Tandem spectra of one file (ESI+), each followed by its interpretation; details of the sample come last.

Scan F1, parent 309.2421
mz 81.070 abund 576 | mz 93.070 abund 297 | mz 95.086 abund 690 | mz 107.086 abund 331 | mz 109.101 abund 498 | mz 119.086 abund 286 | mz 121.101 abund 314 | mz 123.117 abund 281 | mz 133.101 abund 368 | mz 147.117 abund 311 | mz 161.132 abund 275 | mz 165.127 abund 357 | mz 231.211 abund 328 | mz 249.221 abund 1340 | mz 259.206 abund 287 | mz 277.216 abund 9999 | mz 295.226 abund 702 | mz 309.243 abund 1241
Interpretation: Ion formula C19H33O3+; adduct and structure open. Estimated probability 0.99. Retention 644 s.
Annotated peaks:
  309.243: precursor
  295.226: C18H31O3+ (CH2 lost)
  277.216: C18H29O2+ (CH4O lost)
  249.221: C17H29O+ (C2H4O2 lost)
  109.101: C8H13+
  95.086: C7H11+
  81.070: C6H9+

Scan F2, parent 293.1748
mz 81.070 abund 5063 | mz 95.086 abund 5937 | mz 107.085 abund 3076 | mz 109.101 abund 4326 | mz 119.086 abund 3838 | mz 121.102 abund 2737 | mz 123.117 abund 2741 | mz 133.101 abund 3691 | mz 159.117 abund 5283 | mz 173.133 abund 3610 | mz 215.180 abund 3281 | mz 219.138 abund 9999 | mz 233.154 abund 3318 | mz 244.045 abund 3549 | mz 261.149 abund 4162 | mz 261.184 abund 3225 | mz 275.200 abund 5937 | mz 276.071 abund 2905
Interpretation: Ion formula C17H25O4+; adduct and structure open. Estimated probability 1.00. Retention 618 s.
Annotated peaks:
  261.149: C16H21O3+ (CH4O lost)
  233.154: C15H21O2+ (C2H4O2 lost)
  219.138: C14H19O2+ (C3H6O2 lost)
  215.180: C16H23+ (CH2O4 lost)
  173.133: C13H17+
  159.117: C12H15+
  133.101: C10H13+
  123.117: C9H15+
  121.102: C9H13+
  119.086: C9H11+
  109.101: C8H13+
  107.085: C8H11+
  95.086: C7H11+
  81.070: C6H9+

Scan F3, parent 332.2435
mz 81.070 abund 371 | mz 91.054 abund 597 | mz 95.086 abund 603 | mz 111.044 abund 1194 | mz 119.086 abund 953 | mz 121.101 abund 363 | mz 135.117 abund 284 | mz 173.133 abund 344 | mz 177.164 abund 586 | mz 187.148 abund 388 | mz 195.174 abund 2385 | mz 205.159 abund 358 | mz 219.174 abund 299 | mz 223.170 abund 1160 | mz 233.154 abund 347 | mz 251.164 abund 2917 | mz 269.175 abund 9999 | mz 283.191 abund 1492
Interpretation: C17H34NO5+; most likely C17H30O5 as [M+NH4]+. No structure assigned. Estimated probability 0.98. Retention 617 s.
Annotated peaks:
  283.191: C16H27O4+ (CH7NO lost)
  269.175: C15H25O4+ (C2H9NO lost)
  251.164: C15H23O3+ (C2H11NO2 lost)
  223.170: C14H23O2+
  195.174: C13H23O+
  177.164: C13H21+
  119.086: C9H11+
  111.044: C6H7O2+
  95.086: C7H11+
  91.054: C7H7+

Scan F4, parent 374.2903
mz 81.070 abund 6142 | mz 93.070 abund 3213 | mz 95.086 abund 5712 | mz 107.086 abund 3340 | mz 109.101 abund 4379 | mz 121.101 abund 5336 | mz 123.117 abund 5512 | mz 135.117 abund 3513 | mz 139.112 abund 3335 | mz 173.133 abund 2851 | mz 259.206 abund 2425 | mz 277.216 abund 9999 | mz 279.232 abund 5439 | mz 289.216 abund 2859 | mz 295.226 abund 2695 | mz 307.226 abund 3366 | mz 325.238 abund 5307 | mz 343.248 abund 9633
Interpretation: C20H40NO5+; most likely C20H36O5 as [M+NH4]+. No structure assigned. Estimated probability 0.94. Retention 631 s.
Annotated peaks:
  343.248: C19H35O5+ (CH5N lost)
  325.238: C19H33O4+ (CH7NO lost)
  307.226: C19H31O3+ (CH9NO2 lost)
  295.226: C18H31O3+ (C2H9NO2 lost)
  289.216: C19H29O2+ (CH11NO3 lost)
  279.232: C18H31O2+ (C2H9NO3 lost)
  277.216: C18H29O2+ (C2H11NO3 lost)
  259.206: C18H27O+
  173.133: C13H17+
  139.112: C9H15O+
  135.117: C10H15+
  123.117: C9H15+
  121.101: C9H13+
  109.101: C8H13+
  107.086: C8H11+
  95.086: C7H11+
  93.070: C7H9+
  81.070: C6H9+

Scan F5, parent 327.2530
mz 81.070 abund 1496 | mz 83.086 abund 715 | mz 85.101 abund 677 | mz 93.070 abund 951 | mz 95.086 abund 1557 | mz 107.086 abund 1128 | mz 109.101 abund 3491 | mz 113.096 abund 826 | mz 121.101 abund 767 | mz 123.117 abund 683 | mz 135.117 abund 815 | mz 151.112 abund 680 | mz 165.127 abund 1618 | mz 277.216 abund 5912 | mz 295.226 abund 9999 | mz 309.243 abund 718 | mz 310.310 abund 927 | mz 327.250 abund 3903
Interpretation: C19H35O4+; most likely C19H34O4 as [M+H]+. No structure assigned. Estimated probability 0.99. Retention 637 s.
Possible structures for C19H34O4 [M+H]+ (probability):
  methyl 9,12-dioxooctadecanoate, CCCCCCC(=O)CCC(=O)CCCCCCCC(=O)OC (22%)
  methyl 8,11-dioxooctadecanoate, CCCCCCCC(=O)CCC(=O)CCCCCCC(=O)OC (3%)
  something else (75%)
Annotated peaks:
  327.250: precursor
  309.243: C19H33O3+ (H2O lost)
  295.226: C18H31O3+ (CH4O lost)
  277.216: C18H29O2+ (CH6O2 lost)
  165.127: C11H17O+
  151.112: C10H15O+
  135.117: C10H15+
  123.117: C9H15+
  121.101: C9H13+
  113.096: C7H13O+
  109.101: C8H13+
  107.086: C8H11+
  95.086: C7H11+
  93.070: C7H9+
  85.101: C6H13+
  83.086: C6H11+
  81.070: C6H9+

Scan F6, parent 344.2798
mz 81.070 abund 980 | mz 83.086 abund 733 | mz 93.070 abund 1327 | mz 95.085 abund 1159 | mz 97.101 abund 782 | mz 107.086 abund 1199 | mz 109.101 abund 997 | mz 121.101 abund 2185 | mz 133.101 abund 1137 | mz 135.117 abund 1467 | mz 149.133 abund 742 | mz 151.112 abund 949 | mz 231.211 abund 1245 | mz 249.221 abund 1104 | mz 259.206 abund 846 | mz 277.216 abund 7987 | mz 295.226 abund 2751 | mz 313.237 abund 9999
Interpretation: Ion formula C19H38NO4+; adduct and structure open. Estimated probability 1.00. Retention 651 s.
Annotated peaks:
  313.237: C18H33O4+ (CH5N lost)
  295.226: C18H31O3+ (CH7NO lost)
  277.216: C18H29O2+ (CH9NO2 lost)
  259.206: C18H27O+ (CH11NO3 lost)
  249.221: C17H29O+ (C2H9NO3 lost)
  231.211: C17H27+
  151.112: C10H15O+
  149.133: C11H17+
  135.117: C10H15+
  133.101: C10H13+
  121.101: C9H13+
  109.101: C8H13+
  107.086: C8H11+
  97.101: C7H13+
  95.085: C7H11+
  93.070: C7H9+
  83.086: C6H11+
  81.070: C6H9+

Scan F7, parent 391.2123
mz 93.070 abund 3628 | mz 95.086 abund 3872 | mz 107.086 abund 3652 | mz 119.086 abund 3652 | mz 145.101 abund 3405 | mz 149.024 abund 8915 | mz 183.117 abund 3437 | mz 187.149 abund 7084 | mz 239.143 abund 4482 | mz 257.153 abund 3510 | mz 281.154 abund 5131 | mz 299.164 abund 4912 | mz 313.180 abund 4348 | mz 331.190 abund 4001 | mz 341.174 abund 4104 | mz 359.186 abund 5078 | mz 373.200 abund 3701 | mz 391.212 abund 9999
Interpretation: Ion formula C22H31O6+; adduct and structure open. Estimated probability 0.99. Retention 598 s.
Annotated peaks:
  391.212: precursor
  373.200: C22H29O5+ (H2O lost)
  359.186: C21H27O5+ (CH4O lost)
  341.174: C21H25O4+ (CH6O2 lost)
  331.190: C20H27O4+ (C2H4O2 lost)
  313.180: C20H25O3+ (C2H6O3 lost)
  299.164: C19H23O3+ (C3H8O3 lost)
  281.154: C19H21O2+
  257.153: C17H21O2+
  239.143: C17H19O+
  187.149: C14H19+
  183.117: C14H15+
  149.024: C8H5O3+
  145.101: C11H13+
  119.086: C9H11+
  107.086: C8H11+
  95.086: C7H11+
  93.070: C7H9+

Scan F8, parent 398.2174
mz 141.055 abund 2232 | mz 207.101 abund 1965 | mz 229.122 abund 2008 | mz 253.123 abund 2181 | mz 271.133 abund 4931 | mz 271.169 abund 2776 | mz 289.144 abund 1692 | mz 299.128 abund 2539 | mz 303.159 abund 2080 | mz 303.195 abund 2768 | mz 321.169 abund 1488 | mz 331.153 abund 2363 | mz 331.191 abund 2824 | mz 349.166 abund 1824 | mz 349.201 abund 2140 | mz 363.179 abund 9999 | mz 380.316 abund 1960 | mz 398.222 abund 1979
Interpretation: C20H32NO7+; most likely C20H28O7 as [M+NH4]+. No structure assigned. Estimated probability 0.98. Retention 597 s.
Annotated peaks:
  398.222: precursor
  363.179: C20H27O6+ (H2O + NH3 lost)
  349.166: C19H25O6+ (CH7NO lost)
  331.153: C19H23O5+ (CH9NO2 lost)
  321.169: C18H25O5+ (C2H7NO2 lost)
  303.195: C19H27O3+ (CH5NO4 lost)
  303.159: C18H23O4+ (C2H9NO3 lost)
  299.128: C18H19O4+ (C2H13NO3 lost)
  289.144: C17H21O4+
  271.169: C18H23O2+
  271.133: C17H19O3+
  253.123: C17H17O2+
  207.101: C12H15O3+
  141.055: C7H9O3+

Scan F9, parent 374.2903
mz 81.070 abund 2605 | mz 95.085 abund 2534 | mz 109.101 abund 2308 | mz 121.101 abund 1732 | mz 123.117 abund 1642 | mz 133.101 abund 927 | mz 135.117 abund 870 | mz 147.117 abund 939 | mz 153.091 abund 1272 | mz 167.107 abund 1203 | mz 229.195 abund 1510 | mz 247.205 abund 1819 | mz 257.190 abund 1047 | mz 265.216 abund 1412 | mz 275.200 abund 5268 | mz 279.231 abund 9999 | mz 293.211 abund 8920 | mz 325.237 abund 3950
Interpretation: C20H40NO5+; most likely C20H36O5 as [M+NH4]+. No structure assigned. Estimated probability 0.97. Retention 638 s.
Annotated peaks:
  325.237: C19H33O4+ (CH7NO lost)
  293.211: C18H29O3+ (C2H11NO2 lost)
  279.231: C18H31O2+ (C2H9NO3 lost)
  275.200: C18H27O2+ (C2H13NO3 lost)
  265.216: C17H29O2+
  257.190: C18H25O+
  247.205: C17H27O+
  229.195: C17H25+
  167.107: C10H15O2+
  153.091: C9H13O2+
  147.117: C11H15+
  135.117: C10H15+
  133.101: C10H13+
  123.117: C9H15+
  121.101: C9H13+
  109.101: C8H13+
  95.085: C7H11+
  81.070: C6H9+

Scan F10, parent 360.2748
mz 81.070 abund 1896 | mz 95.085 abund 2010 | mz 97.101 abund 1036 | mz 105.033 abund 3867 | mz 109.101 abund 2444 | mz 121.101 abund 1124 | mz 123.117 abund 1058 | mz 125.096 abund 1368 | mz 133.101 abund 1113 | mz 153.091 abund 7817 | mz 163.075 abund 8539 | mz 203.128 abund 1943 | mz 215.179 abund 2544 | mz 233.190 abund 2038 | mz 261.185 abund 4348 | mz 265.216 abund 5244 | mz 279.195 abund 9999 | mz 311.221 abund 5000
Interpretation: Ion formula C19H38NO5+; adduct and structure open. Estimated probability 1.00. Retention 627 s.
Annotated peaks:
  311.221: C18H31O4+ (CH7NO lost)
  279.195: C17H27O3+ (C2H11NO2 lost)
  265.216: C17H29O2+ (C2H9NO3 lost)
  261.185: C17H25O2+ (C2H13NO3 lost)
  233.190: C16H25O+
  215.179: C16H23+
  203.128: C10H19O4+
  163.075: C10H11O2+
  153.091: C9H13O2+
  133.101: C10H13+
  125.096: C8H13O+
  123.117: C9H15+
  121.101: C9H13+
  109.101: C8H13+
  105.033: C7H5O+
  97.101: C7H13+
  95.085: C7H11+
  81.070: C6H9+

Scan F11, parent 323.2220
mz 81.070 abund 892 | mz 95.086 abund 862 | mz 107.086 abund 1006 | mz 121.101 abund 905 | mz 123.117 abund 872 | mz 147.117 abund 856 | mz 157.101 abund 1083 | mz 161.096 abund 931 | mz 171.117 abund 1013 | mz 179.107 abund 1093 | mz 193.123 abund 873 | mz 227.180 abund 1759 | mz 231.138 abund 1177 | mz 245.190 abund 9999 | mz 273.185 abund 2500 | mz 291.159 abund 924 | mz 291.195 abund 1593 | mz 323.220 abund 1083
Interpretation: Ion formula C19H31O4+; adduct and structure open. Estimated probability 0.99. Retention 598 s.
Annotated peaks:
  323.220: precursor
  291.195: C18H27O3+ (CH4O lost)
  273.185: C18H25O2+ (CH6O2 lost)
  245.190: C17H25O+ (C2H6O3 lost)
  227.180: C17H23+ (C2H8O4 lost)
  193.123: C12H17O2+
  179.107: C11H15O2+
  171.117: C13H15+
  161.096: C11H13O+
  157.101: C12H13+
  147.117: C11H15+
  123.117: C9H15+
  121.101: C9H13+
  107.086: C8H11+
  95.086: C7H11+
  81.070: C6H9+

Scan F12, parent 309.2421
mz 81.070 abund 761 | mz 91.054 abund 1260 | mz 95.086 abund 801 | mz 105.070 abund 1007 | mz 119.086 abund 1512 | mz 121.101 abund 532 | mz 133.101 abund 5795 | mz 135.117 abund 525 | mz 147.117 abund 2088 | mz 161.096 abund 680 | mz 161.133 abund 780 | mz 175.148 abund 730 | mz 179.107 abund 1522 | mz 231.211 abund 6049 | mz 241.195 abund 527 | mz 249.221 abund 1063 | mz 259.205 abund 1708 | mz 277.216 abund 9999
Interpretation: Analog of Methyl jasmonate (CCC=CCC1C(=O)CCC1CC(=O)OC); mass difference +84.0939, +C6H12. So [M+H]+ of C19H32O3. The link is tentative. Retention 649 s.
Annotated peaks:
  277.216: C18H29O2+ (CH4O lost)
  259.205: C18H27O+ (CH6O2 lost)
  249.221: C17H29O+ (C2H4O2 lost)
  231.211: C17H27+ (C2H6O3 lost)
  175.148: C13H19+
  161.133: C12H17+
  147.117: C11H15+
  133.101: C10H13+
  121.101: C9H13+
  119.086: C9H11+
  105.070: C8H9+
  95.086: C7H11+
  91.054: C7H7+
  81.070: C6H9+

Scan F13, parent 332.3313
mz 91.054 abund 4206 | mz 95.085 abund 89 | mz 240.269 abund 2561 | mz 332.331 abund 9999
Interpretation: Ion formula C23H42N+; adduct and structure open. Estimated probability 1.00. Retention 634 s.
Annotated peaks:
  332.331: precursor
  240.269: C16H34N+ (C7H8 lost)
  91.054: C7H7+

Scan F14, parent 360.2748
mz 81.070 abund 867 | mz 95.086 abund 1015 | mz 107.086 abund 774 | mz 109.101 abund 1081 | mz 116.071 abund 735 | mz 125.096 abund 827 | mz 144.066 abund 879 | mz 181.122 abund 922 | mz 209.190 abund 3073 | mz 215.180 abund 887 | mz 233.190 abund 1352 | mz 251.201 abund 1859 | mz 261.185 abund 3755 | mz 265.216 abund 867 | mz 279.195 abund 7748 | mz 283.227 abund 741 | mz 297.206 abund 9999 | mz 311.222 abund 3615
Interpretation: C19H38NO5+; most likely C19H34O5 as [M+NH4]+. No structure assigned. Estimated probability 0.94. Retention 633 s.
Annotated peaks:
  311.222: C18H31O4+ (CH7NO lost)
  297.206: C17H29O4+ (C2H9NO lost)
  283.227: C17H31O3+ (C2H7NO2 lost)
  279.195: C17H27O3+ (C2H11NO2 lost)
  265.216: C17H29O2+ (C2H9NO3 lost)
  261.185: C17H25O2+ (C2H13NO3 lost)
  251.201: C16H27O2+
  233.190: C16H25O+
  215.180: C16H23+
  209.190: C14H25O+
  181.122: C11H17O2+
  125.096: C8H13O+
  109.101: C8H13+
  107.086: C8H11+
  95.086: C7H11+
  81.070: C6H9+

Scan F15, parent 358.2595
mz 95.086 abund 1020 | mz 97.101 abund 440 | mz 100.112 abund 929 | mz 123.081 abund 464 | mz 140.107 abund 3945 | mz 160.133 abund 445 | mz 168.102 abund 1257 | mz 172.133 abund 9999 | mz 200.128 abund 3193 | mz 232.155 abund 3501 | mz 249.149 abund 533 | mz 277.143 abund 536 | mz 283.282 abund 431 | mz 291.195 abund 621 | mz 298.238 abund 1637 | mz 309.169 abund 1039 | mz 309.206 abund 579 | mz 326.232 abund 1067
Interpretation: C19H36NO5+; most likely C19H35NO5 as [M+H]+. No structure assigned. Likely class: Carboxylic acids and derivatives. Estimated probability 0.96. Retention 605 s.
Annotated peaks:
  326.232: C18H32NO4+ (CH4O lost)
  309.206: C18H29O4+ (CH7NO lost)
  298.238: C17H32NO3+ (C2H4O2 lost)
  291.195: C18H27O3+ (CH9NO2 lost)
  232.155: C11H22NO4+
  200.128: C10H18NO3+
  172.133: C9H18NO2+
  168.102: C9H14NO2+
  160.133: C8H18NO2+
  140.107: C8H14NO+
  123.081: C8H11O+
  100.112: C6H14N+
  97.101: C7H13+
  95.086: C7H11+

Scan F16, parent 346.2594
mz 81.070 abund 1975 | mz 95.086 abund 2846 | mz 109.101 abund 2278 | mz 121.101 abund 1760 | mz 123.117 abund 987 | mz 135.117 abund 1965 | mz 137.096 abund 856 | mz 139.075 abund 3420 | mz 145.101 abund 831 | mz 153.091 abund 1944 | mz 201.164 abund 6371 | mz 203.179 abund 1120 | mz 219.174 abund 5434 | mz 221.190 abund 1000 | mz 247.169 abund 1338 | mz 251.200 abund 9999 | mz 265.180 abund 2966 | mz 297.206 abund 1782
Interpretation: Ion formula C18H36NO5+; adduct and structure open. Estimated probability 1.00. Retention 615 s.
Annotated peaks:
  297.206: C17H29O4+ (CH7NO lost)
  265.180: C16H25O3+ (C2H11NO2 lost)
  251.200: C16H27O2+ (C2H9NO3 lost)
  247.169: C16H23O2+ (C2H13NO3 lost)
  221.190: C15H25O+
  219.174: C15H23O+
  203.179: C15H23+
  201.164: C15H21+
  153.091: C9H13O2+
  145.101: C11H13+
  139.075: C8H11O2+
  137.096: C9H13O+
  135.117: C10H15+
  123.117: C9H15+
  121.101: C9H13+
  109.101: C8H13+
  95.086: C7H11+
  81.070: C6H9+

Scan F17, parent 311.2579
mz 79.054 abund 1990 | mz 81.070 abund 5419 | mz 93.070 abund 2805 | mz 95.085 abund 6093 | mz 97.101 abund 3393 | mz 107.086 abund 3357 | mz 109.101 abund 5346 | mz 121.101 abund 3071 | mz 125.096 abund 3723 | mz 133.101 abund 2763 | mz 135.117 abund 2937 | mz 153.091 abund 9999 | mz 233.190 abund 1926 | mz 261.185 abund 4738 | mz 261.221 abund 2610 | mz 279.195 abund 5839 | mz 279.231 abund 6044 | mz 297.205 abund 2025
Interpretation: Ion formula C19H35O3+; adduct and structure open. Estimated probability 0.98. Retention 628 s.
Annotated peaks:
  279.231: C18H31O2+ (CH4O lost)
  261.221: C18H29O+ (CH6O2 lost)
  233.190: C16H25O+ (C3H10O2 lost)
  153.091: C9H13O2+
  135.117: C10H15+
  133.101: C10H13+
  125.096: C8H13O+
  121.101: C9H13+
  109.101: C8H13+
  107.086: C8H11+
  97.101: C7H13+
  95.085: C7H11+
  93.070: C7H9+
  81.070: C6H9+
  79.054: C6H7+

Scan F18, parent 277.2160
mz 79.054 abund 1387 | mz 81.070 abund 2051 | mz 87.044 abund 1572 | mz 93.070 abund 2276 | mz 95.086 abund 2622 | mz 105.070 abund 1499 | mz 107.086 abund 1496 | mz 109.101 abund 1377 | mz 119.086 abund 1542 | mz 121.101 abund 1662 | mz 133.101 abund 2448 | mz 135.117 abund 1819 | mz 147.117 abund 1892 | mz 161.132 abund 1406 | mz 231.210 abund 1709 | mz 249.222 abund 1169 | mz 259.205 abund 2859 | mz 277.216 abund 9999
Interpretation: Ion formula C18H29O2+; adduct and structure open. Estimated probability 1.00. Retention 652 s.
Annotated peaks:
  277.216: precursor
  259.205: C18H27O+ (H2O lost)
  249.222: C17H29O+ (CO lost)
  231.210: C17H27+ (CH2O2 lost)
  161.132: C12H17+
  147.117: C11H15+
  135.117: C10H15+
  133.101: C10H13+
  121.101: C9H13+
  119.086: C9H11+
  109.101: C8H13+
  107.086: C8H11+
  105.070: C8H9+
  95.086: C7H11+
  93.070: C7H9+
  87.044: C4H7O2+
  81.070: C6H9+
  79.054: C6H7+

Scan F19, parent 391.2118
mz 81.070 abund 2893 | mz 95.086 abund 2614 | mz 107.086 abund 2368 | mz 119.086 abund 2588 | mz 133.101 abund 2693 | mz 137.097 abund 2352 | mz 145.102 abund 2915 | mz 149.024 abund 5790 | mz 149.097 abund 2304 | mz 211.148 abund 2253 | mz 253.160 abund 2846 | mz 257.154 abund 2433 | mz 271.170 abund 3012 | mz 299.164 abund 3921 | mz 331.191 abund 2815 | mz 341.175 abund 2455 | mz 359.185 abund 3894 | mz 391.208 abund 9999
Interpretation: Unassigned. Retention 608 s.

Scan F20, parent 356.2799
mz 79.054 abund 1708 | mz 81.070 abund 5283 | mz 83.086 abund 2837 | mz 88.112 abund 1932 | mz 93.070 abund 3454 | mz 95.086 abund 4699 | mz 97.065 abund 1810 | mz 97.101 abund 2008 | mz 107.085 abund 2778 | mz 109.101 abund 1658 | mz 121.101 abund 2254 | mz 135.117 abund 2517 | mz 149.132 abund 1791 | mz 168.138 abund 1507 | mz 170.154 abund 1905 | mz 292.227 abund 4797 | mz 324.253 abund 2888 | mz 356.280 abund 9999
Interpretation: Ion formula C20H38NO4+; adduct and structure open. Estimated probability 1.00. Retention 637 s.
Annotated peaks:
  356.280: precursor
  324.253: C19H34NO3+ (CH4O lost)
  292.227: C18H30NO2+ (C2H8O2 lost)
  170.154: C10H20NO+
  168.138: C10H18NO+
  149.132: C11H17+
  135.117: C10H15+
  121.101: C9H13+
  109.101: C8H13+
  107.085: C8H11+
  97.101: C7H13+
  97.065: C6H9O+
  95.086: C7H11+
  93.070: C7H9+
  88.112: C5H14N+
  83.086: C6H11+
  81.070: C6H9+
  79.054: C6H7+

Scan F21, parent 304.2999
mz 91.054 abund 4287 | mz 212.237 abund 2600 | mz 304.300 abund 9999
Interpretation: Benzododecinium, CCCCCCCCCCCC[N+](C)(C)Cc1ccccc1 or a close isomer (C21H38N, [M]+). Estimated probability 0.97. Retention 604 s.
Possible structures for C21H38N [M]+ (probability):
  Benzododecinium, CCCCCCCCCCCC[N+](C)(C)Cc1ccccc1 (97%)
  something else (3%)
Annotated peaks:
  304.300: precursor
  212.237: C14H30N+ (C7H8 lost)
  91.054: C7H7+

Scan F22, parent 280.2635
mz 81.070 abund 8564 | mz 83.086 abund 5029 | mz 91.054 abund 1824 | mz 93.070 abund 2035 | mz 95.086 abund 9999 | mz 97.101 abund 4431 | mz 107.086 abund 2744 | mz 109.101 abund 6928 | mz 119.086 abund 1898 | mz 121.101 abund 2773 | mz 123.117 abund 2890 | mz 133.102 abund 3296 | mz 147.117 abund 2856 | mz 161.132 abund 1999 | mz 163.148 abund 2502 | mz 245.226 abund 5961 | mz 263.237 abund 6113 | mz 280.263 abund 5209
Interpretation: Ion formula C18H34NO+; adduct and structure open. Likely class: Fatty Acyls. Estimated probability 0.99. Retention 625 s.
Annotated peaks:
  280.263: precursor
  263.237: C18H31O+ (NH3 lost)
  245.226: C18H29+ (H2O + NH3 lost)
  163.148: C12H19+
  147.117: C11H15+
  133.102: C10H13+
  123.117: C9H15+
  121.101: C9H13+
  119.086: C9H11+
  109.101: C8H13+
  107.086: C8H11+
  97.101: C7H13+
  95.086: C7H11+
  93.070: C7H9+
  91.054: C7H7+
  83.086: C6H11+
  81.070: C6H9+

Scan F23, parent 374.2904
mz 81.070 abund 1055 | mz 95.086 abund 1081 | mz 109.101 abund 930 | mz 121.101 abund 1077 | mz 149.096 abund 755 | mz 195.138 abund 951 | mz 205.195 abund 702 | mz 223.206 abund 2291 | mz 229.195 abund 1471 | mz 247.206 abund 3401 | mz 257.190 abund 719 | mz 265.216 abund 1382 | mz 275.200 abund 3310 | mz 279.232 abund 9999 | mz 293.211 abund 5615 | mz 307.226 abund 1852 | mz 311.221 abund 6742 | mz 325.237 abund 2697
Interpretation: C20H40NO5+; most likely C20H36O5 as [M+NH4]+. No structure assigned. Estimated probability 0.94. Retention 643 s.
Annotated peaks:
  325.237: C19H33O4+ (CH7NO lost)
  311.221: C18H31O4+ (C2H9NO lost)
  307.226: C19H31O3+ (CH9NO2 lost)
  293.211: C18H29O3+ (C2H11NO2 lost)
  279.232: C18H31O2+ (C2H9NO3 lost)
  275.200: C18H27O2+ (C2H13NO3 lost)
  265.216: C17H29O2+
  257.190: C18H25O+
  247.206: C17H27O+
  229.195: C17H25+
  223.206: C15H27O+
  205.195: C15H25+
  195.138: C12H19O2+
  149.096: C10H13O+
  121.101: C9H13+
  109.101: C8H13+
  95.086: C7H11+
  81.070: C6H9+

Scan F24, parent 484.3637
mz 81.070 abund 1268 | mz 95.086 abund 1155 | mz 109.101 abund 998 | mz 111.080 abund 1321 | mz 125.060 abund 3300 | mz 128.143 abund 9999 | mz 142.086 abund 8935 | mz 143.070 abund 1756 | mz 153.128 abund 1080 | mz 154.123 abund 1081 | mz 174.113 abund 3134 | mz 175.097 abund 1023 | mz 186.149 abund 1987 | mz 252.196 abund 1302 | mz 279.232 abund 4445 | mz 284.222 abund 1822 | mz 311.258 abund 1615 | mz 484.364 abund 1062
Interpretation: Ion formula C27H50NO6+; adduct and structure open. Estimated probability 0.97. Retention 635 s.
Annotated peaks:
  484.364: precursor
  311.258: C19H35O3+
  284.222: C16H30NO3+
  279.232: C18H31O2+
  252.196: C15H26NO2+
  186.149: C10H20NO2+
  175.097: C8H15O4+
  174.113: C8H16NO3+
  154.123: C9H16NO+
  153.128: C10H17O+
  143.070: C7H11O3+
  142.086: C7H12NO2+
  128.143: C8H18N+
  125.060: C7H9O2+
  111.080: C7H11O+
  109.101: C8H13+
  95.086: C7H11+
  81.070: C6H9+

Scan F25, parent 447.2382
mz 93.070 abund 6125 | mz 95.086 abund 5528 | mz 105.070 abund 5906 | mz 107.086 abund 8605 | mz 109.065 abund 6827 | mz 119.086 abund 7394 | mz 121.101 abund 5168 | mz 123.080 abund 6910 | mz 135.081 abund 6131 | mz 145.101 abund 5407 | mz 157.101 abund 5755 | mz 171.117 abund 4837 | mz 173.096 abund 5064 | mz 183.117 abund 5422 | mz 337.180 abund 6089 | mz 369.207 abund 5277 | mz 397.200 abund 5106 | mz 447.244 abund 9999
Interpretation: C25H35O7+; most likely C25H34O7 as [M+H]+. No structure assigned. Estimated probability 0.83. Retention 596 s.
Possible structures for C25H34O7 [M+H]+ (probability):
  Atranone B, COC1=C(C(C)C)C2CC=C(C)C3OC(C)(O)C4C(=O)OC(=C(C)CCC2(C)OC1=O)C34 (20%)
  C=C1C2CCC3(C)C(C(C)=O)OC(=O)CC13OC1CC(=O)C(C)(C)C(CC(=O)OC)C12C (10%)
  Atranone U, COC1(C)OC2C(C)=CCC3=C(C(C)C)C(O)C(=O)OC3(C)CCC(C)=C3OC(=O)C1C32 (7%)
  something else (63%)
Annotated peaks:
  397.200: C24H29O5+ (CH6O2 lost)
  369.207: C23H29O4+ (C2H6O3 lost)
  337.180: C22H25O3+
  183.117: C14H15+
  173.096: C12H13O+
  171.117: C13H15+
  157.101: C12H13+
  145.101: C11H13+
  135.081: C9H11O+
  123.080: C8H11O+
  121.101: C9H13+
  119.086: C9H11+
  109.065: C7H9O+
  107.086: C8H11+
  105.070: C8H9+
  95.086: C7H11+
  93.070: C7H9+

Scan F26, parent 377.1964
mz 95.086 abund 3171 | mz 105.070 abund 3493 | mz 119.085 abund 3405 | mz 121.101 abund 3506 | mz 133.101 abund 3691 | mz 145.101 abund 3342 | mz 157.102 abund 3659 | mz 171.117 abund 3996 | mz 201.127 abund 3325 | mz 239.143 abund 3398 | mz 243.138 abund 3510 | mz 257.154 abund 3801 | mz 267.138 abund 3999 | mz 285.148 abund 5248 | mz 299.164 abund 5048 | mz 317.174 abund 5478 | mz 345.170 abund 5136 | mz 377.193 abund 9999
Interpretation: No confident match or formula. Retention 594 s.

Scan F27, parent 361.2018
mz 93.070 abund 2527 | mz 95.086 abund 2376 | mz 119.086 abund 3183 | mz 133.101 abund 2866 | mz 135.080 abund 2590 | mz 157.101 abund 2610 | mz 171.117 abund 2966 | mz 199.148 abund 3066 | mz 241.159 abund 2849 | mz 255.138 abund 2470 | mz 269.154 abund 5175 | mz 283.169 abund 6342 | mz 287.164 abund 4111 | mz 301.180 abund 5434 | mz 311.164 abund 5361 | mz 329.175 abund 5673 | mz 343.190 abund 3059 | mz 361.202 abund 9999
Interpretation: Ion formula C21H29O5+; adduct and structure open. Estimated probability 1.00. Retention 600 s.
Annotated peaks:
  361.202: precursor
  343.190: C21H27O4+ (H2O lost)
  329.175: C20H25O4+ (CH4O lost)
  311.164: C20H23O3+ (CH6O2 lost)
  301.180: C19H25O3+ (C2H4O2 lost)
  287.164: C18H23O3+ (C3H6O2 lost)
  283.169: C19H23O2+ (C2H6O3 lost)
  269.154: C18H21O2+ (C3H8O3 lost)
  255.138: C17H19O2+
  241.159: C17H21O+
  199.148: C15H19+
  171.117: C13H15+
  157.101: C12H13+
  135.080: C9H11O+
  133.101: C10H13+
  119.086: C9H11+
  95.086: C7H11+
  93.070: C7H9+

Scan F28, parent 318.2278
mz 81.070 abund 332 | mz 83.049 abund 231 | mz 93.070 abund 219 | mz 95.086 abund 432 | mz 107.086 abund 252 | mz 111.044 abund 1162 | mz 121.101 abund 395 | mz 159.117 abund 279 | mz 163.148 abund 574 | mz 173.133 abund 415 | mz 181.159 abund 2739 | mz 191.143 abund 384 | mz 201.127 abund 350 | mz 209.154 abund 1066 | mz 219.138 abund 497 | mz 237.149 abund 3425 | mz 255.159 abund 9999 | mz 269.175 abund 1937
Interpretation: C16H32NO5+; most likely C16H28O5 as [M+NH4]+. No structure assigned. Estimated probability 0.98. Retention 602 s.
Annotated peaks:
  269.175: C15H25O4+ (CH7NO lost)
  255.159: C14H23O4+ (C2H9NO lost)
  237.149: C14H21O3+ (C2H11NO2 lost)
  219.138: C14H19O2+ (C2H13NO3 lost)
  209.154: C13H21O2+
  181.159: C12H21O+
  173.133: C13H17+
  163.148: C12H19+
  111.044: C6H7O2+
  95.086: C7H11+

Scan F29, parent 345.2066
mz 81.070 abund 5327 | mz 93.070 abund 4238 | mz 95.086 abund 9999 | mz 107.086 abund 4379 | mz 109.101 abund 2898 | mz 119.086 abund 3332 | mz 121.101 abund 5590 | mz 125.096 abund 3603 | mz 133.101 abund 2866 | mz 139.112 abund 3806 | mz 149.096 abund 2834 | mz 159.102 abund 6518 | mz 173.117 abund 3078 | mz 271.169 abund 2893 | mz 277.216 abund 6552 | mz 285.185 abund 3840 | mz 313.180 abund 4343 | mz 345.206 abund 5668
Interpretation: Ion formula C21H29O4+; adduct and structure open. Estimated probability 1.00. Retention 611 s.
Annotated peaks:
  345.206: precursor
  313.180: C20H25O3+ (CH4O lost)
  285.185: C19H25O2+ (C2H4O2 lost)
  271.169: C18H23O2+ (C3H6O2 lost)
  173.117: C9H17O3+
  159.102: C8H15O3+
  149.096: C10H13O+
  139.112: C9H15O+
  133.101: C10H13+
  125.096: C8H13O+
  121.101: C9H13+
  119.086: C9H11+
  109.101: C8H13+
  107.086: C8H11+
  95.086: C7H11+
  93.070: C7H9+
  81.070: C6H9+

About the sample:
Source given for the study: environmental samples
Instrument: Q Exactive
Material: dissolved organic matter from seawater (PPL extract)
Extract: solid phase extraction (PPL), methanol
Method: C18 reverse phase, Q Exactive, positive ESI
Dataset: Lab ETNP 2017 and 2018
